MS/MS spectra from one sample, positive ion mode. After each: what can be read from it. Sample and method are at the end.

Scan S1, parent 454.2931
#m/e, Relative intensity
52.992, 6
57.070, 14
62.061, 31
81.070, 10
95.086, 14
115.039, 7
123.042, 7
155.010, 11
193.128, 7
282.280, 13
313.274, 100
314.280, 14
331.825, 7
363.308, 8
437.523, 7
Fragment formulas: 313.274 C19H37O3+, 62.061 C2H8NO+. lysophosphatidylethanolamine; LPE 16:0; C21H44NO7P; [M+H]+. RT 6.2 min.

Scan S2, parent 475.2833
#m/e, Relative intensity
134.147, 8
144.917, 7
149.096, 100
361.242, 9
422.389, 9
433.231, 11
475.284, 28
No annotation. RT 6.2 min.

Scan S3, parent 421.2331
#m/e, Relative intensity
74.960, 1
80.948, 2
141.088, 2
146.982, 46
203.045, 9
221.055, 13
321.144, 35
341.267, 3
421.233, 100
Assigned ions: 321.144 C12H27NaO6P+, 146.982 C2H5NaO4P+. Ion C18H39NaO7P+, likely [M+Na]+ of C18H39O7P; structure open. Class: Organic phosphoric acids and derivatives. Confidence 1.00. RT 6.5 min.
Structure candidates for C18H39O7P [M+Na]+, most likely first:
Tri(butoxyethyl)phosphate, CCCCOCCOP(=O)(OCCOCCCC)OCCOCCCC (0.17)
something else (0.83)

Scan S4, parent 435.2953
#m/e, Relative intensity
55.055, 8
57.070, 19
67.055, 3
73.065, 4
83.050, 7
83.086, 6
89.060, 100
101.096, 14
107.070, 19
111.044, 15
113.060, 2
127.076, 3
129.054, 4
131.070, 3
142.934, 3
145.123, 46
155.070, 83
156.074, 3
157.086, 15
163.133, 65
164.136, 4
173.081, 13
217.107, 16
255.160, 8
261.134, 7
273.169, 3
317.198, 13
C22H42O8, seen as [M+H]+. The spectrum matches Bis[2-(2-butoxyethoxy)ethyl] hexandioate, C(=O)(CCCCC(=O)OCCOCCOCCCC)OCCOCCOCCCC (MSI level 2). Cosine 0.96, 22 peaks. RT 6.3 min.

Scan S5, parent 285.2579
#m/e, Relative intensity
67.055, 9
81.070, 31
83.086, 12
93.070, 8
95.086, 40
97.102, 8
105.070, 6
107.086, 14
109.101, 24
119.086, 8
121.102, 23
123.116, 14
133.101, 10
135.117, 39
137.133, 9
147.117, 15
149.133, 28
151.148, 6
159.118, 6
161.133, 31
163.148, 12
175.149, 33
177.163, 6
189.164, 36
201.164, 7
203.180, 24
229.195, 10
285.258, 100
The ion is C21H33+. Confidence 1.00. RT 6.3 min.
Structure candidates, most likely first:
pregnanediol, CC(O)C1CCC2C3CCC4CC(O)CCC4(C)C3CCC12C as [M+H-2H2O]+ (0.23)
5alpha-pregnene-3beta-ol, C=CC1CCC2C3CCC4CC(O)CCC4(C)C3CCC12C as [M+H-H2O]+ (0.04)
something else (0.73)

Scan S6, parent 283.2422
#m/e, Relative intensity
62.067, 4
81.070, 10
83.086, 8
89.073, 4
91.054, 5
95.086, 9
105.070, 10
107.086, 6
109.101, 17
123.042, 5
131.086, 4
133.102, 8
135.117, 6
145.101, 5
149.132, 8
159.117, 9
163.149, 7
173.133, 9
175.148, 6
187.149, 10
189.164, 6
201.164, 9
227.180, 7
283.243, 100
Main product ions: 201.164 C15H21+, 187.149 C14H19+, 109.101 C8H13+, 105.070 C8H9+, 95.086 C7H11+, 81.070 C6H9+. The ion is C21H31+. Confidence 0.95. RT 6.3 min.
Structure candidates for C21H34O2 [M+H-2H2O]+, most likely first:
C=CC1CCC2C3C(O)CC4CC(O)CCC4(C)C3CCC12C (0.15)
C=CC1CCC2C3CCC4CC(O)CCC4(C)C3CC(O)C12C (0.09)
something else (0.76)

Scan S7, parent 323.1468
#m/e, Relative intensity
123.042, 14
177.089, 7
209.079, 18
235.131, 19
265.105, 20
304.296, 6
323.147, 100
Ion C15H24NaO6+, likely [M+Na]+ of C15H24O6; structure open. Confidence 0.96. RT 6.2 min.

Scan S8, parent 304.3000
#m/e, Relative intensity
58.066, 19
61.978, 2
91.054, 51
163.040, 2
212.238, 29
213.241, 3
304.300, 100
Fragments: 212.238 C14H30N+, 91.054 C7H7+. The ion is C21H38N+. Confidence 1.00. RT 6.3 min.

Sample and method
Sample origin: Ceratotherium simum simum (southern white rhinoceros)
Mass spectrometer: Q Exactive
Study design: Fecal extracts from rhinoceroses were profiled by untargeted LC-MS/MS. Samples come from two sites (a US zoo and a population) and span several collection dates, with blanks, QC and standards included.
Material: feces
Sex: female
Extract: methanol-water (1:1)
Method: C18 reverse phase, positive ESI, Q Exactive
Health: healthy
Title: SD Zoo - Rhino fecal samples 2019
Accession: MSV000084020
